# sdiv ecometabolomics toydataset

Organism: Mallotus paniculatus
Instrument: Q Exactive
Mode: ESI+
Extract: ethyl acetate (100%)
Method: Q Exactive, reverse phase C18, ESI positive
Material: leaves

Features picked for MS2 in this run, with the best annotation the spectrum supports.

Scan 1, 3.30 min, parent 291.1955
291.195 100 (C18H27O3+ (precursor)); 273.185 97 (C18H25O2+ (loss of H2O)); 57.034 75 (C3H5O+); 91.055 59 (C7H7+); 145.101 56 (C11H13+); 135.081 50 (C9H11O+); 81.071 50 (C6H9+); 217.159 48; 109.065 48 (C7H9O+); 131.086 46 (C10H11+); 105.070 46 (C8H9+); 67.055 43 (C5H7+); 119.086 43 (C9H11+); 93.071 40 (C7H9+); 117.070 38 (C9H9+); 147.080 35 (C10H11O+); 95.086 33 (C7H11+); 157.101 32 (C12H13+)
Annotation: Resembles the [M+H-H2O]+ spectrum of FA 18:3;O2 (m/z 293.2111); the precursor differs by -H2. Ion formula C18H27O3+. Treat the relationship as a lead only.

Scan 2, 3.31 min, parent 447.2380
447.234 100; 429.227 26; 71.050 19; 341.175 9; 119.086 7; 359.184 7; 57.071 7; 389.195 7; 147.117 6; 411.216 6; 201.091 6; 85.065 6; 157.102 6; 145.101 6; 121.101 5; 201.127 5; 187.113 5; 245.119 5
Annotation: No annotation.

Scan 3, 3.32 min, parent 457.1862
457.185 100 (C25H29O8+ (precursor)); 250.083 58 (C13H14O5+•); 370.140 19 (C21H22O6+•); 217.049 17 (C12H9O4+); 249.075 15 (C13H13O5+); 231.065 15 (C13H11O4+); 207.029 14 (C10H7O5+); 195.029 14 (C9H7O5+); 303.122 14 (C17H19O5+); 222.089 11 (C12H14O4+•); 369.133 9 (C21H21O6+ (loss of C4H8O2)); 237.075 8 (C12H13O5+); 337.107 8 (C20H17O5+); 179.034 8 (C9H7O4+); 192.042 7 (C10H8O4+•); 107.050 6 (C7H7O+); 189.055 6 (C11H9O3+); 279.086 6 (C14H15O6+)
Annotation: Best ion formula, uncertain: C25H29O8+. Confidence 0.59.

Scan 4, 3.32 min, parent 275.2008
257.190 100 (C18H25O+ (loss of H2O)); 275.201 53 (C18H27O2+ (precursor)); 219.138 40 (C14H19O2+ (loss of C4H8)); 95.086 36 (C7H11+); 105.070 26 (C8H9+); 201.128 24 (C14H17O+ (loss of C4H10O)); 69.071 24 (C5H9+); 107.086 22 (C8H11+); 93.070 19 (C7H9+); 133.101 18 (C10H13+); 173.132 18 (C13H17+); 187.112 16 (C13H15O+ (loss of C5H12O)); 121.101 16 (C9H13+); 147.117 15 (C11H15+); 123.081 15 (C8H11O+); 131.086 15 (C10H11+); 121.065 12 (C8H9O+); 215.144 12 (C15H19O+ (loss of C3H8O))
Annotation: Ion formula C18H27O2+; adduct and structure open. Confidence 1.00.

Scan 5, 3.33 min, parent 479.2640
479.266 100 (C26H39O8+ (precursor)); 461.253 49 (C26H37O7+ (loss of H2O)); 57.071 48 (C4H9+); 443.243 40 (C26H35O6+ (loss of 2 H2O)); 377.196 21 (C21H29O6+); 147.117 21 (C11H15+); 359.186 16 (C21H27O5+); 105.070 15 (C8H9+); 175.112 15 (C12H15O+); 71.050 13 (C4H7O+); 341.176 11; 119.086 10 (C9H11+); 107.086 9 (C8H11+); 109.065 9 (C7H9O+); 83.050 8 (C5H7O+); 289.146 8 (C17H21O4+); 95.050 8 (C6H7O+); 425.230 8
Annotation: Ion formula C26H39O8+; adduct and structure open. Confidence 0.97.

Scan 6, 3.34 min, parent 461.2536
57.071 100 (C4H9+); 233.081 46 (C13H13O4+); 461.255 44 (C26H37O7+ (precursor)); 201.091 42 (C13H13O2+); 443.242 25 (C26H35O6+ (loss of H2O)); 385.201 24 (C23H29O5+ (loss of C3H8O2)); 301.144 21 (C18H21O4+); 257.154 19 (C17H21O2+); 173.096 17 (C12H13O+); 403.211 16 (C23H31O6+ (loss of C3H6O)); 167.071 16 (C9H11O3+); 85.066 15 (C5H9O+); 215.107 14 (C14H15O2+); 131.049 12 (C9H7O+); 213.091 12 (C14H13O2+); 105.071 12 (C8H9+); 255.138 10 (C17H19O2+); 283.134 9 (C18H19O3+)
Annotation: Ion formula C26H37O7+; adduct and structure open. Confidence 0.99.

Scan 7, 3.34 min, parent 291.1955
291.195 100 (C18H27O3+ (precursor)); 273.185 97 (C18H25O2+ (loss of H2O)); 119.086 50 (C9H11+); 81.071 47 (C6H9+); 145.101 34 (C11H13+); 93.070 34 (C7H9+); 147.080 33 (C10H11O+); 91.055 33 (C7H7+); 79.055 30 (C6H7+); 105.070 28 (C8H9+); 131.086 27 (C10H11+); 67.055 26 (C5H7+); 135.080 25 (C9H11O+); 107.086 25 (C8H11+); 125.096 23 (C8H13O+); 55.055 21 (C4H7+); 97.102 21 (C7H13+); 143.086 19 (C11H11+)
Annotation: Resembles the [M+H]+ spectrum of FA 18:4;O (m/z 293.2111); the precursor differs by -H2. Likely C18H26O3, observed as [M+H]+. Suggests two fewer hydrogens (one more ring or double bond). The scaffold is a hypothesis.

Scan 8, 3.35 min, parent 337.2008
57.071 100 (C4H9+); 337.200 55 (C19H29O5+ (precursor)); 127.075 34 (C7H11O2+); 235.132 20 (C14H19O3+); 85.065 15 (C5H9O+); 191.143 15 (C13H19O+); 319.190 13 (C19H27O4+ (loss of H2O)); 175.112 11 (C12H15O+); 147.117 10 (C11H15+); 189.127 9 (C13H17O+); 193.122 9 (C12H17O2+); 167.071 8 (C9H11O3+); 217.123 8 (C14H17O2+); 93.070 8 (C7H9+); 119.086 8 (C9H11+); 247.096 6; 109.065 6 (C7H9O+); 107.085 6 (C8H11+)
Annotation: Ion formula C19H29O5+; adduct and structure open. Confidence 0.99.

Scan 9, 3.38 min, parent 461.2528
461.254 100 (C26H37O7+ (precursor)); 57.071 44 (C4H9+); 443.242 35 (C26H35O6+ (loss of H2O)); 201.091 17 (C13H13O2+); 359.184 14 (C21H27O5+); 69.034 14 (C4H5O+); 341.174 13 (C21H25O4+); 233.081 13 (C13H13O4+); 385.203 13 (C23H29O5+ (loss of C3H8O2)); 425.229 11; 257.153 9 (C17H21O2+); 85.065 9 (C5H9O+); 403.211 8 (C23H31O6+ (loss of C3H6O)); 173.096 8 (C12H13O+); 301.145 7 (C18H21O4+); 271.133 7 (C17H19O3+); 147.117 6 (C11H15+); 215.107 6 (C14H15O2+)
Annotation: Ion formula C26H37O7+; adduct and structure open. Confidence 0.99.

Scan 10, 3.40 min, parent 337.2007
57.071 100 (C4H9+); 337.200 52 (C19H29O5+ (precursor)); 235.133 26 (C14H19O3+); 127.075 26 (C7H11O2+); 191.143 22 (C13H19O+); 319.190 21 (C19H27O4+ (loss of H2O)); 189.127 16 (C13H17O+); 85.066 14 (C5H9O+); 193.122 13 (C12H17O2+); 175.111 13; 167.070 11 (C9H11O3+); 147.116 10 (C11H15+); 105.070 10 (C8H9+); 93.070 8 (C7H9+); 107.086 7 (C8H11+); 121.101 7 (C9H13+); 119.086 7 (C9H11+); 131.086 6 (C10H11+)
Annotation: Ion formula C19H29O5+; adduct and structure open. Confidence 0.99.

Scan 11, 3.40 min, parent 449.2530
449.253 100 (C25H37O7+ (precursor)); 431.242 57 (C25H35O6+ (loss of H2O)); 413.231 20 (C25H33O5+ (loss of 2 H2O)); 71.050 15 (C4H7O+); 343.190 15 (C21H27O4+); 175.112 12 (C12H15O+); 301.179 9 (C19H25O3+); 299.200 8 (C20H27O2+); 113.060 8 (C6H9O2+); 69.071 7 (C5H9+); 107.086 7 (C8H11+); 329.175 7 (C20H25O4+); 275.127 7 (C16H19O4+); 57.071 7 (C4H9+); 217.123 6 (C14H17O2+); 327.161 5; 408.153 4; 361.201 4 (C21H29O5+ (loss of C4H8O2))
Annotation: Likely formula C25H36O7 ([M+H]+, ion C25H37O7+). Confidence 0.84.

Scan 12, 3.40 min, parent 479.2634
479.264 100 (C26H39O8+ (precursor)); 57.071 20 (C4H9+); 321.205 17 (C19H29O4+); 461.254 16 (C26H37O7+ (loss of H2O)); 303.195 9 (C19H27O3+); 237.148 7 (C14H21O3+); 443.243 6 (C26H35O6+ (loss of 2 H2O)); 83.050 6 (C5H7O+); 113.060 5 (C6H9O2+); 219.138 5 (C14H19O2+); 95.086 5 (C7H11+); 151.112 5 (C10H15O+); 71.050 5 (C4H7O+); 377.196 4 (C21H29O6+); 85.065 4 (C5H9O+); 285.185 4 (C19H25O2+); 105.070 4 (C8H9+); 313.179 4 (C20H25O3+)
Annotation: Best ion formula, uncertain: C26H39O8+. Confidence 0.61.
